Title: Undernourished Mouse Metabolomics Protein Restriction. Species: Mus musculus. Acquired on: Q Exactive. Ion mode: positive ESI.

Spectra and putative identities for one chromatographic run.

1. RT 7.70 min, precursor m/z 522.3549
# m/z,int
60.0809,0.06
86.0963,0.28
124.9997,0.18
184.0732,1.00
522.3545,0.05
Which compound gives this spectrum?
lysophosphatidylcholine; LPC 18:1; C26H52NO7P; [M+H]+. Double-bond position and branching are not determined.
Peaks: m/z 60.0809 C3H10N+ | m/z 86.0963 C5H12N+ | m/z 124.9997 C2H6O4P+ | m/z 184.0732 C5H15NO4P+ | m/z 522.3545 C26H53NO7P+ precursor

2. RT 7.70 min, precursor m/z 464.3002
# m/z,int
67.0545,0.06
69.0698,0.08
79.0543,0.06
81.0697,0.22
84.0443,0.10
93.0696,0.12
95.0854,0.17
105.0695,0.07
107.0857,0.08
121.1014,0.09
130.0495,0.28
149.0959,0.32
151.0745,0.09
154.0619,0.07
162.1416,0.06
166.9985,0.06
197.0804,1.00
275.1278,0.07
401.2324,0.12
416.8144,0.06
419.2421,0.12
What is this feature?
The ion is C26H42NO6+. Confidence 0.95.
Peaks: m/z 67.0545 C5H7+ | m/z 69.0698 C5H9+ | m/z 79.0543 C6H7+ | m/z 81.0697 C6H9+ | m/z 84.0443 C4H6NO+ | m/z 93.0696 C7H9+ | m/z 95.0854 C7H11+ | m/z 105.0695 C8H9+ | m/z 107.0857 C8H11+ | m/z 121.1014 C9H13+ | m/z 130.0495 C5H8NO3+ | m/z 149.0959 C10H13O+ | m/z 151.0745 C9H11O2+ | m/z 197.0804 C10H13O4+ | m/z 275.1278 C16H19O4+ | m/z 401.2324 C24H33O5+ | m/z 419.2421 C24H35O6+

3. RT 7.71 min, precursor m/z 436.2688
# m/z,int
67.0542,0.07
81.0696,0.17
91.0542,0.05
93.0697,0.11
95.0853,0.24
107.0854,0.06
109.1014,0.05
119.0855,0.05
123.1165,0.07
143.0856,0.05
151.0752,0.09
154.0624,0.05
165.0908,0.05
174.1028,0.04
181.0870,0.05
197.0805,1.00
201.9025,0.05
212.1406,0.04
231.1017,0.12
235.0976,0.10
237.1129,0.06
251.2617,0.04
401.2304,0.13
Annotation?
C24H38NO6+; most likely C24H34O6 as [M+NH4]+. No structure assigned. Class: Prenol lipids. Confidence 0.94.
Peaks: m/z 67.0542 C5H7+ | m/z 81.0696 C6H9+ | m/z 91.0542 C7H7+ | m/z 93.0697 C7H9+ | m/z 95.0853 C7H11+ | m/z 107.0854 C8H11+ | m/z 109.1014 C8H13+ | m/z 119.0855 C9H11+ | m/z 123.1165 C9H15+ | m/z 143.0856 C11H11+ | m/z 151.0752 C9H11O2+ | m/z 165.0908 C10H13O2+ | m/z 197.0805 C10H13O4+ | m/z 231.1017 C14H15O3+ | m/z 237.1129 C13H17O4+ | m/z 401.2304 C24H33O5+

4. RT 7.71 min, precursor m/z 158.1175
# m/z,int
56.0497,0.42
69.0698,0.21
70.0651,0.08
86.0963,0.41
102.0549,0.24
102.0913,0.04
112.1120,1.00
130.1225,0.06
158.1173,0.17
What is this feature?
C8H16NO2+; most likely C8H15NO2 as [M+H]+. No structure assigned. Class: Carboxylic acids and derivatives. Confidence 0.87.
Structure candidates for C8H15NO2 [M+H]+, most likely first: 2-(ethenylamino)-4-methylpentanoic acid, C=CNC(CC(C)C)C(=O)O 0.13 | 2-methyl-4-(2-methylpropyl)-1,3-oxazolidin-5-one, CC(C)CC1NC(C)OC1=O 0.04 | something else 0.83
Peaks: m/z 56.0497 C3H6N+ | m/z 69.0698 C5H9+ | m/z 70.0651 C4H8N+ | m/z 86.0963 C5H12N+ | m/z 102.0549 C4H8NO2+ | m/z 102.0913 C5H12NO+ | m/z 112.1120 C7H14N+ | m/z 130.1225 C7H16NO+ | m/z 158.1173 C8H16NO2+ precursor

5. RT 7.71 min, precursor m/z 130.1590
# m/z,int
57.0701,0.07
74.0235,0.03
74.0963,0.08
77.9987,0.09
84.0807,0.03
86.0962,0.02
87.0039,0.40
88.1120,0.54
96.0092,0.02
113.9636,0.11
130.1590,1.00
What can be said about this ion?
The ion is C8H20N+. Class: Organonitrogen compounds. Confidence 1.00.
Peaks: m/z 57.0701 C4H9+ | m/z 74.0963 C4H12N+ | m/z 88.1120 C5H14N+ | m/z 130.1590 C8H20N+ precursor

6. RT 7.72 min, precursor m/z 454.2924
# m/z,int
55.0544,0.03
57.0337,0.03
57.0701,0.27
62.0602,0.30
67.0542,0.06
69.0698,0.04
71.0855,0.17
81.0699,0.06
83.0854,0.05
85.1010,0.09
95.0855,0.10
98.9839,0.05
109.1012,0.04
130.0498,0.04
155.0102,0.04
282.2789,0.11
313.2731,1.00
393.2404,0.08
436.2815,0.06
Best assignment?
LPE 16:0, C21H44NO7P, [M+H]+; lysophosphatidylethanolamine by its class-specific fragments.
Peaks: m/z 57.0701 C4H9+ | m/z 62.0602 C2H8NO+ | m/z 67.0542 C5H7+ | m/z 71.0855 C5H11+ | m/z 81.0699 C6H9+ | m/z 83.0854 C6H11+ | m/z 85.1010 C6H13+ | m/z 95.0855 C7H11+ | m/z 98.9839 H4O4P+ | m/z 282.2789 C18H36NO+ | m/z 313.2731 C19H37O3+ | m/z 393.2404 C19H38O6P+ | m/z 436.2815 C21H43NO6P+

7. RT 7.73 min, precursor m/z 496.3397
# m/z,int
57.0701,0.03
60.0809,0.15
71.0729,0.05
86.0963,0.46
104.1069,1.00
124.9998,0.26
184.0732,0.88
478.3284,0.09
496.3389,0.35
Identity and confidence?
lysophosphatidylcholine; LPC 16:0; C24H50NO7P; [M+H]+.
Peaks: m/z 60.0809 C3H10N+ | m/z 86.0963 C5H12N+ | m/z 104.1069 C5H14NO+ | m/z 124.9998 C2H6O4P+ | m/z 184.0732 C5H15NO4P+ | m/z 478.3284 C24H49NO6P+ | m/z 496.3389 C24H51NO7P+ precursor

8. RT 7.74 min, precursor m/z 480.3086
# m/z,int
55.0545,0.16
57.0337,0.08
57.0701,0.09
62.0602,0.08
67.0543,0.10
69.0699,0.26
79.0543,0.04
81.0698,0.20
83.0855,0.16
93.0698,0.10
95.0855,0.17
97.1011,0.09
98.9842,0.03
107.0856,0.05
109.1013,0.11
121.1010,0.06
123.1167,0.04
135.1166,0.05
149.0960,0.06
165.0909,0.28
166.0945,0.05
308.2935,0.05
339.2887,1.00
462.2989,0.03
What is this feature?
Fragments are those of a lysophosphatidylethanolamine. Mass fits LPE 18:1, C23H46NO7P, as [M+H]+.
Peaks: m/z 55.0545 C4H7+ | m/z 57.0337 C3H5O+ | m/z 57.0701 C4H9+ | m/z 62.0602 C2H8NO+ | m/z 67.0543 C5H7+ | m/z 69.0699 C5H9+ | m/z 79.0543 C6H7+ | m/z 81.0698 C6H9+ | m/z 83.0855 C6H11+ | m/z 93.0698 C7H9+ | m/z 95.0855 C7H11+ | m/z 97.1011 C7H13+ | m/z 107.0856 C8H11+ | m/z 109.1013 C8H13+ | m/z 121.1010 C9H13+ | m/z 135.1166 C10H15+ | m/z 149.0960 C10H13O+ | m/z 165.0909 C10H13O2+ | m/z 308.2935 C20H38NO+ | m/z 339.2887 C21H39O3+

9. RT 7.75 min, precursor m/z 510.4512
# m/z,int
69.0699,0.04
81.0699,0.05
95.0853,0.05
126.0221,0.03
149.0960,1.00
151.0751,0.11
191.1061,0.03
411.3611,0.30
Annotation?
The ion is best explained as C31H60NO4+.
Peaks: m/z 81.0699 C6H9+ | m/z 95.0853 C7H11+ | m/z 149.0960 C10H13O+ | m/z 151.0751 C9H11O2+ | m/z 411.3611 C29H47O+

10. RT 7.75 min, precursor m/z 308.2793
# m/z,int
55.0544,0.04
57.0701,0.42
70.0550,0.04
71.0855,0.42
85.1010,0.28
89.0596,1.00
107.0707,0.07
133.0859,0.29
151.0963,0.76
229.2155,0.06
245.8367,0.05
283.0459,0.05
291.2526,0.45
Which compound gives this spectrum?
C16H38NO4+; most likely C16H34O4 as [M+NH4]+. No structure assigned. Class: Organooxygen compounds. Confidence 0.97.
Structure candidates for C16H34O4 [M+NH4]+, most likely first: 2-[2-(2-decoxyethoxy)ethoxy]ethanol, CCCCCCCCCCOCCOCCOCCO 0.49 | 2-[2-[2-(8-methylnonoxy)ethoxy]ethoxy]ethanol, CC(C)CCCCCCCOCCOCCOCCO 0.14 | 2-[2-[2-(3-methylnonoxy)ethoxy]ethoxy]ethanol, CCCCCCC(C)CCOCCOCCOCCO 0.06 | 2-[2-[2-(7-methylnonoxy)ethoxy]ethoxy]ethanol, CCC(C)CCCCCCOCCOCCOCCO 0.04 | something else 0.27
Peaks: m/z 57.0701 C4H9+ | m/z 71.0855 C5H11+ | m/z 85.1010 C6H13+ | m/z 107.0707 C4H11O3+ | m/z 151.0963 C6H15O4+ | m/z 229.2155 C14H29O2+ | m/z 291.2526 C16H35O4+

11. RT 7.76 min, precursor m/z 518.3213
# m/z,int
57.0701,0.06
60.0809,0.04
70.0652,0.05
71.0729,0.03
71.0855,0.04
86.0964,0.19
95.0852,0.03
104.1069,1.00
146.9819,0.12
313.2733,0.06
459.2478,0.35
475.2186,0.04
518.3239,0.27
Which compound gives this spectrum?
C24H50NO7P, seen as [M+Na]+: LPC 16:0. (lysophosphatidylcholine).
Peaks: m/z 57.0701 C4H9+ | m/z 60.0809 C3H10N+ | m/z 71.0855 C5H11+ | m/z 86.0964 C5H12N+ | m/z 95.0852 C7H11+ | m/z 104.1069 C5H14NO+ | m/z 146.9819 C2H5NaO4P+ | m/z 313.2733 C19H37O3+ | m/z 459.2478 C21H41NaO7P+ | m/z 518.3239 C24H50NNaO7P+ precursor

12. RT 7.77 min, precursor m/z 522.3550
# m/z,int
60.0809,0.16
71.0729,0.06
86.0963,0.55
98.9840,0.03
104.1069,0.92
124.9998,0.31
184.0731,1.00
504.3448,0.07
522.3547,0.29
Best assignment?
Level 3: LPC 18:1 | C26H52NO7P | [M+H]+.
Peaks: m/z 60.0809 C3H10N+ | m/z 86.0963 C5H12N+ | m/z 104.1069 C5H14NO+ | m/z 124.9998 C2H6O4P+ | m/z 184.0731 C5H15NO4P+ | m/z 504.3448 C26H51NO6P+ | m/z 522.3547 C26H53NO7P+ precursor

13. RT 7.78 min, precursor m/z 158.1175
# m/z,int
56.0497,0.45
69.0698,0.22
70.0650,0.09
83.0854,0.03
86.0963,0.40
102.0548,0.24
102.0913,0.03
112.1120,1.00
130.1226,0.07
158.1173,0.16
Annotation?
C8H16NO2+; most likely C8H15NO2 as [M+H]+. No structure assigned. Class: Carboxylic acids and derivatives. Confidence 0.87.
Structure candidates for C8H15NO2 [M+H]+, most likely first: 2-(ethenylamino)-4-methylpentanoic acid, C=CNC(CC(C)C)C(=O)O 0.13 | 2-methyl-4-(2-methylpropyl)-1,3-oxazolidin-5-one, CC(C)CC1NC(C)OC1=O 0.04 | something else 0.83
Peaks: m/z 56.0497 C3H6N+ | m/z 69.0698 C5H9+ | m/z 70.0650 C4H8N+ | m/z 86.0963 C5H12N+ | m/z 102.0548 C4H8NO2+ | m/z 112.1120 C7H14N+ | m/z 130.1226 C7H16NO+ | m/z 158.1173 C8H16NO2+ precursor

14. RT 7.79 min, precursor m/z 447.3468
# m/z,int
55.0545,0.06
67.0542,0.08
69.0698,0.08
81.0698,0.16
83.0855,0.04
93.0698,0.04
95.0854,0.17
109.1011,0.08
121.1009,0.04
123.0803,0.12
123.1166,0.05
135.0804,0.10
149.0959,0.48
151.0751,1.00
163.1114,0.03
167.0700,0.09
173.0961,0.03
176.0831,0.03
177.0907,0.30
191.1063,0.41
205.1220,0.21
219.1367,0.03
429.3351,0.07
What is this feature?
The ion is C28H47O4+. Class: Prenol lipids. Confidence 0.99.
Peaks: m/z 55.0545 C4H7+ | m/z 67.0542 C5H7+ | m/z 69.0698 C5H9+ | m/z 81.0698 C6H9+ | m/z 93.0698 C7H9+ | m/z 95.0854 C7H11+ | m/z 109.1011 C8H13+ | m/z 121.1009 C9H13+ | m/z 123.0803 C8H11O+ | m/z 123.1166 C9H15+ | m/z 135.0804 C9H11O+ | m/z 149.0959 C10H13O+ | m/z 151.0751 C9H11O2+ | m/z 167.0700 C9H11O3+ | m/z 177.0907 C11H13O2+ | m/z 191.1063 C12H15O2+ | m/z 205.1220 C13H17O2+ | m/z 429.3351 C28H45O3+

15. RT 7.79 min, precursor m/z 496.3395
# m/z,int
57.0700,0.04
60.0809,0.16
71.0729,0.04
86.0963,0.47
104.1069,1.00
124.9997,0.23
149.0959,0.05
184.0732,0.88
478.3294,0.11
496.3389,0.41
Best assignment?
Level 3: LPC 16:0 | C24H50NO7P | [M+H]+. The spectrum gives chain length, not branching or attachment site.
Peaks: m/z 60.0809 C3H10N+ | m/z 86.0963 C5H12N+ | m/z 104.1069 C5H14NO+ | m/z 124.9997 C2H6O4P+ | m/z 149.0959 C10H13O+ | m/z 184.0732 C5H15NO4P+ | m/z 478.3294 C24H49NO6P+ | m/z 496.3389 C24H51NO7P+ precursor

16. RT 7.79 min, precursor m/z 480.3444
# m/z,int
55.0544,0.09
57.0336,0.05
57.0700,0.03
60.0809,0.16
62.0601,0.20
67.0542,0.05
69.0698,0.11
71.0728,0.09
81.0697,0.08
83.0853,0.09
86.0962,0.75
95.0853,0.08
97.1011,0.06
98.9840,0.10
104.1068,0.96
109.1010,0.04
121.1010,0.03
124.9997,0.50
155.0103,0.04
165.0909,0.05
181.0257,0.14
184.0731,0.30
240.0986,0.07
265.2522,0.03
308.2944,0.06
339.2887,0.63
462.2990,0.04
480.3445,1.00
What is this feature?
[M+H]+ of C24H50NO6P. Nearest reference: LPC O-16:1; the fit is partial. The chain is known only by its carbons and double bonds. Class: ether lysophosphatidylcholine.
Peaks: m/z 57.0336 C3H5O+ | m/z 57.0700 C4H9+ | m/z 60.0809 C3H10N+ | m/z 69.0698 C5H9+ | m/z 81.0697 C6H9+ | m/z 83.0853 C6H11+ | m/z 86.0962 C5H12N+ | m/z 95.0853 C7H11+ | m/z 97.1011 C7H13+ | m/z 98.9840 H4O4P+ | m/z 104.1068 C5H14NO+ | m/z 109.1010 C8H13+ | m/z 124.9997 C2H6O4P+ | m/z 165.0909 C10H13O2+ | m/z 181.0257 C5H10O5P+ | m/z 184.0731 C5H15NO4P+ | m/z 240.0986 C8H19NO5P+ | m/z 339.2887 C21H39O3+ | m/z 480.3445 C24H51NO6P+ precursor

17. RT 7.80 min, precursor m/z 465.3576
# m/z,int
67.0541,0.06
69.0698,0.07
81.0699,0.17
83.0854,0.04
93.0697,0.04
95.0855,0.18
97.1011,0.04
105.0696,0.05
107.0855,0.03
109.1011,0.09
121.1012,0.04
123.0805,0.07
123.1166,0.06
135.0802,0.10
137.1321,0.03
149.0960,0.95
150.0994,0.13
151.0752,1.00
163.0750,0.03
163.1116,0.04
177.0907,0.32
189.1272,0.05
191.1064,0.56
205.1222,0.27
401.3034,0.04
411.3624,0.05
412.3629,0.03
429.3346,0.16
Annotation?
C28H49O5+; most likely C28H48O5 as [M+H]+. No structure assigned. Class: Prenol lipids. Confidence 0.92.
Structure candidates for C28H48O5 [M+H]+, most likely first: Cc1c(O)cc2c(c1C)OC(C)(CCCC(C)CCCC(C)(O)CCC(O)C(C)(C)O)CC2 (in silico) 0.13 | Cc1cc(O)c(C)c(CCC(C)(O)CCCC(C)CCCC(C)CCCC(C)C(=O)O)c1O (in silico) 0.03 | something else 0.84
Peaks: m/z 67.0541 C5H7+ | m/z 69.0698 C5H9+ | m/z 81.0699 C6H9+ | m/z 83.0854 C6H11+ | m/z 93.0697 C7H9+ | m/z 95.0855 C7H11+ | m/z 105.0696 C8H9+ | m/z 109.1011 C8H13+ | m/z 123.0805 C8H11O+ | m/z 123.1166 C9H15+ | m/z 135.0802 C9H11O+ | m/z 149.0960 C10H13O+ | m/z 151.0752 C9H11O2+ | m/z 163.1116 C11H15O+ | m/z 177.0907 C11H13O2+ | m/z 189.1272 C13H17O+ | m/z 191.1064 C12H15O2+ | m/z 205.1222 C13H17O2+ | m/z 401.3034 C26H41O3+ | m/z 429.3346 C28H45O3+

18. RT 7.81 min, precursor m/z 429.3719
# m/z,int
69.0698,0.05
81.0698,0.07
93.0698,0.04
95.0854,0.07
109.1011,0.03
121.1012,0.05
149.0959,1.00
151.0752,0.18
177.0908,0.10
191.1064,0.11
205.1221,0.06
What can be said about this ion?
The ion is C29H49O2+. Class: Prenol lipids. Confidence 0.99.
Structure candidates for C29H48O2 [M+H]+, most likely first: CC(=CCCC1(C)CCc2c(C)c(O)c(C)c(C)c2O1)CCCC(C)CCCC(C)C 0.32 | CCC(C)=CCCC(C)CCCC(C)CCCC1(C)CCc2cc(O)c(C)c(C)c2O1 0.04 | Cc1c(C)c2c(c(C)c1O)CCC(C)(CCCC(C)CCCC(C)CCC1CC1C)O2 0.03 | something else 0.61
Peaks: m/z 69.0698 C5H9+ | m/z 81.0698 C6H9+ | m/z 93.0698 C7H9+ | m/z 95.0854 C7H11+ | m/z 121.1012 C9H13+ | m/z 149.0959 C10H13O+ | m/z 151.0752 C9H11O2+ | m/z 177.0908 C11H13O2+ | m/z 191.1064 C12H15O2+ | m/z 205.1221 C13H17O2+

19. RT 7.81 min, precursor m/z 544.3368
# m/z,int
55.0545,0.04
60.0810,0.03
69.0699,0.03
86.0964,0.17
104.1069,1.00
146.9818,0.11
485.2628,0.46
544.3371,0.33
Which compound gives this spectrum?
Lipid LPC 18:1 (C26H52NO7P, [M+Na]+), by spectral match. Double-bond position and branching are not determined. Compound class: lysophosphatidylcholine.
Peaks: m/z 86.0964 C5H12N+ | m/z 104.1069 C5H14NO+ | m/z 146.9818 C2H5NaO4P+ | m/z 485.2628 C23H43NaO7P+ | m/z 544.3371 C26H52NNaO7P+ precursor

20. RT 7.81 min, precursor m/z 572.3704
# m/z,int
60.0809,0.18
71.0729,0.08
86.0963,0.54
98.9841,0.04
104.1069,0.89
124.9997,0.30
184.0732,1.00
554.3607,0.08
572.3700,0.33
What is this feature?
Lipid: LPC 22:4 (C30H54NO7P, [M+H]+).
Peaks: m/z 60.0809 C3H10N+ | m/z 86.0963 C5H12N+ | m/z 104.1069 C5H14NO+ | m/z 124.9997 C2H6O4P+ | m/z 184.0732 C5H15NO4P+ | m/z 554.3607 C30H53NO6P+ | m/z 572.3700 C30H55NO7P+ precursor

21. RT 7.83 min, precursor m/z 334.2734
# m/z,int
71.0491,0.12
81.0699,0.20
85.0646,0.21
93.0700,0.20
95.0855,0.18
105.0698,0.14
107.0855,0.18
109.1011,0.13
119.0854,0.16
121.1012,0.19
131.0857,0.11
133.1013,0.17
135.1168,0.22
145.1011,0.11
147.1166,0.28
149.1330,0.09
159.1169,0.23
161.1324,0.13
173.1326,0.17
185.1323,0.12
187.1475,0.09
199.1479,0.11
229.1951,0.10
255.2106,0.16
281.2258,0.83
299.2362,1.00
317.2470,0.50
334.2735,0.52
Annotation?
The ion is C21H36NO2+. Class: Steroids and steroid derivatives. Confidence 1.00.
Peaks: m/z 71.0491 C4H7O+ | m/z 81.0699 C6H9+ | m/z 85.0646 C5H9O+ | m/z 93.0700 C7H9+ | m/z 95.0855 C7H11+ | m/z 105.0698 C8H9+ | m/z 107.0855 C8H11+ | m/z 109.1011 C8H13+ | m/z 119.0854 C9H11+ | m/z 121.1012 C9H13+ | m/z 131.0857 C10H11+ | m/z 133.1013 C10H13+ | m/z 135.1168 C10H15+ | m/z 145.1011 C11H13+ | m/z 147.1166 C11H15+ | m/z 149.1330 C11H17+ | m/z 159.1169 C12H15+ | m/z 161.1324 C12H17+ | m/z 173.1326 C13H17+ | m/z 187.1475 C14H19+ | m/z 229.1951 C17H25+ | m/z 255.2106 C19H27+ | m/z 281.2258 C21H29+ | m/z 299.2362 C21H31O+ | m/z 317.2470 C21H33O2+ | m/z 334.2735 C21H36NO2+ precursor

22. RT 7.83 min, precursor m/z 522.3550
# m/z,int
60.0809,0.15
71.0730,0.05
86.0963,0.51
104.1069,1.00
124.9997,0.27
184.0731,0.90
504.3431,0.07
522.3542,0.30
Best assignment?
lysophosphatidylcholine; LPC 18:1; C26H52NO7P; [M+H]+. Double-bond position and branching are not determined.
Peaks: m/z 60.0809 C3H10N+ | m/z 86.0963 C5H12N+ | m/z 104.1069 C5H14NO+ | m/z 124.9997 C2H6O4P+ | m/z 184.0731 C5H15NO4P+ | m/z 504.3431 C26H51NO6P+ | m/z 522.3542 C26H53NO7P+ precursor
